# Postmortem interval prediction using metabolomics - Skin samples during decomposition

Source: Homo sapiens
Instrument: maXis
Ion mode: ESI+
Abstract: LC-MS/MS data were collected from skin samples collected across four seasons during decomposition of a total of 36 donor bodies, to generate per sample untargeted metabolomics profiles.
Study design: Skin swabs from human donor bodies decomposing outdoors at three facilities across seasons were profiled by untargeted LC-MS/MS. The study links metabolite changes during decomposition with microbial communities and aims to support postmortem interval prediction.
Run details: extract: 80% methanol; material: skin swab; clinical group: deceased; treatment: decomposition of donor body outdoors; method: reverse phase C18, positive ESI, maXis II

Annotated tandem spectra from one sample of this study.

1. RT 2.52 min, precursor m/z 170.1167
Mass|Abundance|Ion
91.0570|1|
93.0553|1|
93.0728|1|
97.0733|1|
97.1010|7|C7H13+
99.0062|1|
100.0619|1|
100.0910|1|
100.1126|2|C6H14N+
107.0869|10|C8H11+
109.1007|2|C8H13+
111.0825|1|
119.0719|1|
123.0442|1|
123.0824|1|
124.1109|4|C8H14N+
125.0944|8|C8H13O+
126.1018|1|
135.0800|6|C9H11O+
136.0670|1|
136.0791|1|
141.0487|1|
142.1230|9|C8H16NO+
151.1078|1|
152.1041|3|
153.0932|10|
154.0997|2|
170.1163|100|C9H16NO2+ (precursor)
Ion formula C9H16NO2+; adduct and structure open.

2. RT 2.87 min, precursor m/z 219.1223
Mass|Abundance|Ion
83.0516|2|
95.0883|2|
98.0551|1|
105.0381|2|
109.0801|3|
109.1005|11|C8H13+
137.0567|1|
137.0947|2|
141.0679|2|
155.0792|2|
155.1051|21|C9H15O2+
156.1129|2|
168.9718|2|
173.1169|100|C9H17O3+
174.0683|2|
174.1077|4|
175.1179|2|
183.0593|1|
183.0981|5|
185.1193|2|
190.1349|2|
193.1145|2|
200.1089|4|
200.1338|3|
201.0178|2|
201.1145|30|C10H17O4+
202.1197|3|
208.1441|2|
C10H19O5+; most likely C10H18O5 as [M+H]+. No structure assigned.
Chance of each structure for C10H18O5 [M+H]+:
  2-Hydroxydecanedioic acid, O=C(O)CCCCCCCC(O)C(=O)O (0.29)
  something else (0.71)

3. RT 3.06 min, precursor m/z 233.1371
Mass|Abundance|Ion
91.0541|2|
93.0713|2|
107.0844|2|
109.1001|4|C8H13+
115.0753|1|
133.0725|1|
133.1022|12|C10H13+
151.1100|16|C10H15O+
153.1327|1|
161.0947|5|C11H13O+
162.1001|1|
169.1215|8|C10H17O2+
170.1176|1|
179.1067|15|C11H15O2+
180.1096|2|
197.1154|18|C11H17O3+
198.1186|3|
199.1221|1|
215.0641|3|
215.1262|100|C11H19O4+
216.1292|9|
233.1405|4|C11H21O5+ (precursor)
C11H21O5+; most likely C11H20O5 as [M+H]+. No structure assigned.
Chance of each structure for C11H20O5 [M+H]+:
  3-hydroxyundecanedioic acid, O=C(O)CCCCCCCC(O)CC(=O)O (0.19)
  something else (0.81)

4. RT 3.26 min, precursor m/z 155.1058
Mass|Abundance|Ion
79.0657|2|
81.0535|1|
83.0859|4|
83.1069|2|
85.0628|5|
86.0966|1|
91.0583|1|
93.0712|1|
95.0877|3|
101.0576|1|
107.0841|1|
109.0568|1|
109.1010|100|C8H13+
110.0676|2|
110.1054|9|
111.0808|5|C7H11O+
112.0787|1|
113.0576|2|
114.0497|1|
119.0863|6|C9H11+
127.0965|2|
127.1129|4|
137.0960|10|C9H13O+
138.1023|1|
155.1049|14|
C9H15O2+; most likely C9H14O2 as [M+H]+. No structure assigned.
Chance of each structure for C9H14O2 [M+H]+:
  2-nonen-4-olide, CCCCCC1C=CC(=O)O1 (0.43)
  2-butan-2-yl-2,3-dihydropyran-6-one, CCC(C)C1CC=CC(=O)O1 (0.05)
  2-butyl-3-methyl-2H-furan-5-one, CCCCC1OC(=O)C=C1C (0.03)
  something else (0.49)

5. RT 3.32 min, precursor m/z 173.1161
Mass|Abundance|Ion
95.0850|5|C7H11+
99.0837|1|
100.0469|1|
105.0331|1|
109.0657|2|C7H9O+
109.1014|45|C8H13+
110.1008|2|
110.9719|1|
111.0423|1|
111.0809|1|
119.0682|1|
119.0876|3|
120.0873|2|
137.0793|1|
137.0984|2|
138.1036|1|
154.1110|1|
155.0439|2|
155.1067|31|C9H15O2+
156.1073|2|
173.1165|100|C9H17O3+ (precursor)
C9H17O3+; most likely C9H16O3 as [M+H]+. No structure assigned.

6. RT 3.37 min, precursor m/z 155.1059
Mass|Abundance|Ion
81.0715|2|
83.0832|2|
91.0508|3|
93.0657|2|
94.0742|2|
95.0863|8|C7H11+
96.0892|1|
101.0601|1|
107.0872|2|
109.1005|100|C8H13+
110.1030|13|
111.0795|5|C7H11O+
113.0614|1|
119.0848|8|C9H11+
127.1097|2|
137.0924|4|
155.1047|18|
Ion formula C9H15O2+; adduct and structure open.

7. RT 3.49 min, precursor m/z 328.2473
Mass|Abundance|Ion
99.0827|5|
116.1078|8|C6H14NO+
124.1113|5|C8H14N+
125.0975|5|C8H13O+
128.1394|4|
130.1190|6|
139.1120|6|C9H15O+
142.1223|23|C8H16NO+
154.1167|4|
171.1015|7|C9H15O3+
173.1168|5|C9H17O3+
182.1528|5|C11H20NO+
189.1074|4|
200.1594|4|
202.1432|5|C10H20NO3+
214.1376|4|
264.2379|4|
275.1988|6|C18H27O2+
291.1968|9|
292.1884|4|
292.2290|5|C18H30NO2+
293.2069|19|
309.2020|19|
310.2366|30|C18H32NO3+
311.2225|17|C18H31O4+
326.1964|4|
326.2334|6|
328.2457|100|C18H34NO4+ (precursor)
Ion formula C18H34NO4+; adduct and structure open.

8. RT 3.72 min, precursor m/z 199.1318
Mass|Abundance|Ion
83.0464|5|
84.9899|5|
85.0064|7|
85.0287|83|C4H5O2+
86.0322|8|
89.0698|4|
91.0395|3|
91.0569|10|
99.0437|6|C5H7O2+
99.0714|4|
105.0707|5|C8H9+
108.0498|3|
119.0830|4|
126.1015|4|
127.0794|4|
135.1173|12|C10H15+
139.1071|13|
151.0681|3|
153.1274|39|C10H17O+
154.1337|9|
163.1114|8|C11H15O+
170.1138|5|
181.0779|6|
181.0948|8|
181.1214|100|C11H17O2+
182.1295|30|
183.1153|3|
199.1317|78|C11H19O3+ (precursor)
Ion formula C11H19O3+; adduct and structure open.

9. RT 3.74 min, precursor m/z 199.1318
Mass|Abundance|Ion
85.0009|6|
85.0291|90|C4H5O2+
86.0051|2|
86.0312|9|
87.0301|8|
93.0708|12|C7H9+
99.0319|8|
106.0349|10|
110.1092|9|
124.0792|7|
130.1285|8|
135.1219|6|
139.1127|8|C9H15O+
142.1006|7|
149.8245|1|
153.1278|55|C10H17O+
154.1275|10|
163.0748|5|
163.1122|7|C11H15O+
166.1958|7|
181.0671|7|
181.1241|100|C11H17O2+
182.1295|15|
183.0807|5|
199.1341|51|C11H19O3+ (precursor)
C11H19O3+; most likely C11H18O3 as [M+H]+. No structure assigned.
Chance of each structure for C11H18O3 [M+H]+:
  4-(4-methylcyclohexyl)-4-oxobutanoic acid, CC1CCC(C(=O)CCC(=O)O)CC1 (0.13)
  2-hexyl-6-methyl-1,3-dioxin-4-one, CCCCCCC1OC(=O)C=C(C)O1 (0.07)
  CCCCCC(=O)CC1CCC(=O)O1 (in silico) (0.03)
  something else (0.77)

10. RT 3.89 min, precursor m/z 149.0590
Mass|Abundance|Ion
93.0733|5|
105.0343|20|C7H5O+
105.0764|5|
106.0341|6|
149.0601|100|C9H9O2+ (precursor)
C9H9O2+; most likely C9H8O2 as [M+H]+. No structure assigned.
Chance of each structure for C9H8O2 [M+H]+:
  Cinnamic acid, O=C(O)C=Cc1ccccc1 (0.32)
  Vinyl benzoate, C=COC(=O)c1ccccc1 (0.07)
  something else (0.61)

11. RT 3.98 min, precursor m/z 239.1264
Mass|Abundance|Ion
104.9874|1|
105.0335|24|C7H5O+
106.0381|2|
115.0384|1|
123.0100|1|
149.1238|1|
163.0742|100|C10H11O2+
164.0788|11|
165.0815|1|
172.1078|1|
180.1065|1|
195.1217|1|
199.0017|1|
202.1325|1|
205.0840|2|
210.1406|1|
221.2043|1|
239.1249|6|
C13H19O4+; most likely C13H18O4 as [M+H]+. No structure assigned.
Chance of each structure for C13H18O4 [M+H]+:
  1-(2-hydroxypropoxy)propan-2-yl benzoate, CC(O)COCC(C)OC(=O)c1ccccc1 (0.30)
  3-(3-hydroxypropoxy)propyl benzoate, O=C(OCCCOCCCO)c1ccccc1 (0.12)
  2-(2-hydroxypropoxy)propyl benzoate, CC(O)COC(C)COC(=O)c1ccccc1 (0.06)
  1-(1-hydroxypropan-2-yloxy)propan-2-yl benzoate, CC(CO)OCC(C)OC(=O)c1ccccc1 (0.06)
  2-(1-hydroxypropan-2-yloxy)propyl benzoate, CC(CO)OC(C)COC(=O)c1ccccc1 (0.03)
  something else (0.43)

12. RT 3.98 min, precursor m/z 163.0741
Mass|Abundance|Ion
104.9990|4|
105.0329|34|C7H5O+
105.0719|6|
106.0391|2|
142.0291|1|
153.0735|3|
163.0747|100|C10H11O2+ (precursor)
Ion formula C10H11O2+; adduct and structure open. Possibly formed in the source.

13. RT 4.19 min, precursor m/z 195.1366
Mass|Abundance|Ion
81.0673|4|
83.0844|3|C6H11+
85.0623|2|
91.0547|8|C7H7+
93.0714|16|C7H9+
94.0737|2|
95.0861|3|C7H11+
97.0605|4|
98.1099|2|
107.0881|5|
109.1022|3|C8H13+
111.0430|2|C6H7O2+
111.0801|6|C7H11O+
117.0669|5|
118.0770|3|
121.0670|2|
125.0587|4|C7H9O2+
132.0812|3|
133.0968|10|
135.0832|2|
135.1165|6|C10H15+
139.0771|3|C8H11O2+
149.1021|3|
149.1342|11|C11H17+
159.1130|9|
167.1427|6|C11H19O+
177.1221|8|
195.1371|100|C12H19O2+ (precursor)
Ion formula C12H19O2+; adduct and structure open.

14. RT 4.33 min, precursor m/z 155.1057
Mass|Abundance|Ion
91.0528|2|
93.0702|7|C7H9+
95.0466|4|
95.0828|2|
96.0497|2|
96.0874|2|
99.0479|2|
103.0436|2|
109.1010|100|C8H13+
110.0890|3|
110.1104|4|
113.0429|2|
127.1125|2|
137.0629|2|
137.0952|14|C9H13O+
138.0974|3|
139.1051|2|
155.1063|34|C9H15O2+ (precursor)
C9H15O2+; most likely C9H14O2 as [M+H]+. No structure assigned.
Chance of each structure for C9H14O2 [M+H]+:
  2-nonen-4-olide, CCCCCC1C=CC(=O)O1 (0.43)
  2-butan-2-yl-2,3-dihydropyran-6-one, CCC(C)C1CC=CC(=O)O1 (0.05)
  2-butyl-3-methyl-2H-furan-5-one, CCCCC1OC(=O)C=C1C (0.03)
  something else (0.49)

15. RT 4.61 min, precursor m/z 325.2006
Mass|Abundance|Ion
97.0646|12|C6H9O+
97.1022|12|C7H13+
105.0741|8|
107.0854|20|C8H11+
109.0649|11|C7H9O+
154.1216|33|
159.0839|17|
167.1108|12|
177.0942|8|
180.1019|78|
181.1000|11|
189.1115|15|C9H17O4+
193.1198|9|
208.1313|48|
226.1322|10|
233.1559|19|C15H21O2+
251.1599|9|
271.1697|29|C18H23O2+
278.2080|11|
289.1153|9|
289.1787|100|C18H25O3+
290.1850|17|
291.1933|21|
306.2005|79|
307.1883|55|C18H27O4+
308.1856|13|
309.2038|12|
323.2612|9|
Ion formula C18H29O5+; adduct and structure open.

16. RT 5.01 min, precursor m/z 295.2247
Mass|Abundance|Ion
91.0549|4|
93.0678|5|
95.0860|5|C7H11+
99.0802|9|C6H11O+
107.0857|4|
109.0991|4|
111.0801|4|C7H11O+
119.0831|4|
125.0974|6|C8H13O+
151.1114|20|C10H15O+
153.0909|3|
159.1189|4|
161.1303|7|
163.1101|9|C11H15O+
169.0837|5|
179.1428|7|C12H19O+
189.1102|13|
231.2136|3|
241.1950|8|C18H25+
259.2025|15|
261.2209|6|
275.1985|12|
276.2017|7|
277.2140|100|C18H29O2+
278.2197|17|
279.2308|13|
293.2096|21|
295.2251|49|C18H31O3+ (precursor)
Ion formula C18H31O3+; adduct and structure open. Likely class: Fatty Acyls.

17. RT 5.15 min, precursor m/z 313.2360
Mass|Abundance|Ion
95.0865|17|C7H11+
113.0954|11|C7H13O+
119.0879|15|
121.1007|17|C9H13+
123.1170|11|C9H15+
147.1170|29|C11H15+
149.0602|52|C9H9O2+
151.1098|21|
161.1324|14|C12H17+
163.1106|21|C11H15O+
165.1251|49|
179.1402|11|
183.1343|42|
185.1158|34|C10H17O3+
189.1071|12|
203.1203|10|
231.2083|11|C17H27+
259.2036|21|C18H27O+
275.2012|13|
276.2068|12|
277.2143|100|C18H29O2+
278.2150|26|
279.2259|21|
293.2069|18|
294.2217|14|
295.2244|58|C18H31O3+
296.2289|13|
311.2207|10|
Ion formula C18H33O4+; adduct and structure open.

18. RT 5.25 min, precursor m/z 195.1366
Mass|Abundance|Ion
81.0338|2|C5H5O+
81.0685|2|C6H9+
91.0549|2|C7H7+
93.0627|3|
95.0872|4|C7H11+
97.0618|2|
99.0661|1|
105.0706|3|C8H9+
107.0540|1|
111.0769|1|
113.0585|1|C6H9O2+
113.0890|2|
117.0733|2|
121.1033|3|
133.1007|4|C10H13+
135.1132|5|
139.1134|1|C9H15O+
149.0968|2|C10H13O+
149.1330|13|C11H17+
150.1323|3|
159.1153|12|C12H15+
160.1224|2|
161.0952|1|C11H13O+
167.1440|2|C11H19O+
176.1467|2|
177.1246|9|
178.1204|3|
195.1370|100|C12H19O2+ (precursor)
Ion formula C12H19O2+; adduct and structure open.
Chance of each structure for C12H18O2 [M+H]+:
  Sedanolide, CCCCC1OC(=O)C2=CCCCC21 (0.23)
  Cnidilide, CCCCC1OC(=O)C2C=CCCC12 (0.11)
  5-[(1E,5Z)-octa-1,5-dienyl]oxolan-2-one, CCC=CCCC=CC1CCC(=O)O1 (0.07)
  8-[(Z)-pent-2-enyl]-2-oxabicyclo[3.2.1]octan-3-one, CCC=CCC1C2CCC1OC(=O)C2 (0.04)
  something else (0.55)

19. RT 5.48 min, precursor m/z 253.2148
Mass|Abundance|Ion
91.0545|13|C7H7+
95.0813|13|
97.0983|28|
107.0862|12|C8H11+
109.0987|15|
111.1064|9|
119.0841|11|C9H11+
121.1009|15|C9H13+
125.1325|11|C9H17+
133.1045|13|
135.1239|8|
137.0959|10|C9H13O+
137.1355|10|
139.1094|8|
149.1262|13|
161.1364|12|
165.1284|11|C11H17O+
171.1323|12|
179.1484|14|
191.1781|16|C14H23+
193.1949|14|C14H25+
197.1474|13|
217.1928|62|C16H25+
235.1680|10|
235.2058|100|C16H27O+
236.2131|16|
237.1849|8|C15H25O2+
253.2174|55|C16H29O2+ (precursor)
Ion formula C16H29O2+; adduct and structure open.

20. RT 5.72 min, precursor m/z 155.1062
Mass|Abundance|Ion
81.0325|2|C5H5O+
91.0553|2|C7H7+
93.0689|9|C7H9+
95.0884|5|
96.0921|3|
99.0321|5|
109.0539|4|
109.1014|29|C8H13+
110.1033|1|
111.0807|2|C7H11O+
113.0627|4|
119.0652|3|
119.0866|3|C9H11+
125.0601|2|C7H9O2+
127.0740|1|
137.0680|5|
137.0852|7|
155.1060|100|C9H15O2+ (precursor)
Ion formula C9H15O2+; adduct and structure open.
Chance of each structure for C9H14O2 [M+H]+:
  CC1CC2CCCC2C(=O)O1 (0.04)
  5-methyl-2-oxabicyclo[4.2.1]nonan-3-one, CC1CC(=O)OC2CCC1C2 (0.04)
  5-methyl-3a,4,5,6,7,7a-hexahydro-3H-1-benzofuran-2-one, CC1CCC2OC(=O)CC2C1 (0.03)
  something else (0.89)

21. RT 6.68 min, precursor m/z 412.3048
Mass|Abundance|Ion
85.0494|6|
95.0743|7|
95.0878|10|
100.0846|11|
102.0548|27|C4H8NO2+
115.0769|7|C6H11O2+
130.0493|89|C5H8NO3+
135.1185|10|C10H15+
148.0596|100|C5H10NO4+
149.0682|12|
162.1026|7|
181.1078|6|C7H17O5+
184.0975|8|C9H14NO3+
189.1133|8|C9H17O4+
209.1087|8|
213.1493|8|C12H21O3+
240.2346|11|C15H30NO+
254.2488|8|C16H32NO+
265.2490|15|
284.2183|7|
295.2338|10|
392.3144|8|
393.2891|8|
394.3032|22|
395.2978|11|
410.2710|14|
410.3180|20|
412.3103|99|C23H42NO5+ (precursor)
C23H42NO5+; most likely C23H41NO5 as [M+H]+. No structure assigned. Likely class: Carboxylic acids and derivatives.

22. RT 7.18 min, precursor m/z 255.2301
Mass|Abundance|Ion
83.0860|7|C6H11+
85.0981|6|
93.0715|5|C7H9+
95.0860|9|C7H11+
97.1015|6|C7H13+
109.1013|5|C8H13+
111.0808|9|C7H11O+
121.1015|11|C9H13+
123.1197|7|
125.0957|8|C8H13O+
129.0927|5|C7H13O2+
135.1130|7|
137.1341|5|C10H17+
139.1116|9|C9H15O+
143.1082|4|C8H15O2+
149.1320|13|
153.1297|7|
163.1525|10|
167.1425|8|C11H19O+
171.1353|11|
181.1577|9|C12H21O+
185.1520|9|C11H21O2+
199.1683|8|C12H23O2+
219.2086|61|C16H27+
220.2081|12|
237.2201|100|C16H29O+
238.2211|12|
255.2337|40|C16H31O2+ (precursor)
Ion formula C16H31O2+; adduct and structure open. Likely class: Lactones.
Chance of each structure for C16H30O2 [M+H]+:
  5-hexadecanolide, CCCCCCCCCCCC1CCCC(=O)O1 (0.38)
  something else (0.62)

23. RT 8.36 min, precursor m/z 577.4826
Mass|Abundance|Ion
91.0560|7|C7H7+
119.0859|7|C9H11+
123.0830|7|
137.0985|10|
139.1060|9|
161.1358|23|
173.1118|7|
177.1292|7|C12H17O+
177.1717|9|
179.1385|9|
189.1082|17|
195.1372|12|C12H19O2+
197.1549|7|C12H21O2+
249.2163|11|
263.2238|10|C14H31O4+
265.2079|7|
265.2537|25|C18H33O+
277.2134|100|C18H29O2+
278.2167|11|
279.2315|13|C18H31O2+
295.1759|10|
295.2249|97|C18H31O3+
296.2317|23|
297.2394|7|C18H33O3+
475.3789|10|C30H51O4+
559.4633|9|
575.4144|10|
575.4775|13|
Ion formula C36H65O5+; adduct and structure open.
